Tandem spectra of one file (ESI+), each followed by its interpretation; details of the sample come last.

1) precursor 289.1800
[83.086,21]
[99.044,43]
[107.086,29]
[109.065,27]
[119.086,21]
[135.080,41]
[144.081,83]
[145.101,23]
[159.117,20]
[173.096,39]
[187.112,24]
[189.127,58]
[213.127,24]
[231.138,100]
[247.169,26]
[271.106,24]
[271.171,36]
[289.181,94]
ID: Ion formula C18H25O3+; adduct and structure open. RT = 7.7 min.
Peaks:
- 289.181 C18H25O3+ precursor
- 247.169 C16H23O2+ (C2H2O lost)
- 231.138 C15H19O2+ (C3H6O lost)
- 213.127 C15H17O+ (C3H8O2 lost)
- 189.127 C13H17O+ (C5H8O2 lost)
- 187.112 C13H15O+ (C5H10O2 lost)
- 173.096 C12H13O+ (C6H12O2 lost)
- 159.117 C12H15+ (C6H10O3 lost)
- 145.101 C11H13+ (C7H12O3 lost)
- 135.080 C9H11O+ (C9H14O2 lost)
- 119.086 C9H11+ (C9H14O3 lost)
- 109.065 C7H9O+ (C11H16O2 lost)
- 107.086 C8H11+ (C10H14O3 lost)
- 99.044 C5H7O2+ (C13H18O lost)
- 83.086 C6H11+

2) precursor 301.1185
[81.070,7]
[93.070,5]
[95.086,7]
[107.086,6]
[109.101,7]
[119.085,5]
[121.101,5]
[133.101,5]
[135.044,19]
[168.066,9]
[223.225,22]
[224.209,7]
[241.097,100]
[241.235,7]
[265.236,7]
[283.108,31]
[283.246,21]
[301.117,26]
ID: Ion formula C16H17N2O4+; adduct and structure open. RT = 7.7 min.
Peaks:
- 301.117 C16H17N2O4+ precursor
- 283.108 C16H15N2O3+ (H2O lost)
- 241.097 C14H13N2O2+ (C2H4O2 lost)
- 168.066 C8H10NO3+ (C8H7NO lost)
- 135.044 C8H7O2+ (C8H10N2O2 lost)
- 133.101 C10H13+ (C6H4N2O4 lost)
- 119.085 C9H11+ (C7H6N2O4 lost)
- 109.101 C8H13+ (C8H4N2O4 lost)
- 107.086 C8H11+ (C8H6N2O4 lost)
- 95.086 C7H11+
- 93.070 C7H9+
- 81.070 C6H9+

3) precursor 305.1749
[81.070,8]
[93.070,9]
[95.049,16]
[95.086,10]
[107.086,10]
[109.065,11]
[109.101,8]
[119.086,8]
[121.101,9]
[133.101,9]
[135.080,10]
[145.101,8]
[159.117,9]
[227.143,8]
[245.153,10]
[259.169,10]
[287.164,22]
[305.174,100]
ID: Level 3: related to the [M+H-2H2O]+ ion of Dihydroartemisinin, CC1CCC2C(C)C(O)OC3OC4(C)CCC1C32OO4, with +C3H4O (+56.0262 Da). That gives C18H25O4+. The formula is firmer than the structure. RT = 7.7 min.
Peaks:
- 305.174 C18H25O4+ precursor
- 287.164 C18H23O3+ (H2O lost)
- 259.169 C17H23O2+ (CH2O2 lost)
- 245.153 C16H21O2+ (C2H4O2 lost)
- 227.143 C16H19O+ (C2H6O3 lost)
- 145.101 C11H13+ (C7H12O4 lost)
- 135.080 C9H11O+ (C9H14O3 lost)
- 133.101 C10H13+ (C8H12O4 lost)
- 119.086 C9H11+ (C9H14O4 lost)
- 109.065 C7H9O+ (C11H16O3 lost)
- 107.086 C8H11+ (C10H14O4 lost)
- 95.086 C7H11+
- 95.049 C6H7O+
- 93.070 C7H9+
- 81.070 C6H9+

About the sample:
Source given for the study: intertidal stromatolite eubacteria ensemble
Mass spectrometer: Q Exactive
Preparation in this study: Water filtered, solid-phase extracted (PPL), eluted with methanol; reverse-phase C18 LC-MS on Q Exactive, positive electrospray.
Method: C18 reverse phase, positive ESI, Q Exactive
Site: S10
Material: pool water (dissolved organic matter)
Setting: stromatolite barrage pool
Project: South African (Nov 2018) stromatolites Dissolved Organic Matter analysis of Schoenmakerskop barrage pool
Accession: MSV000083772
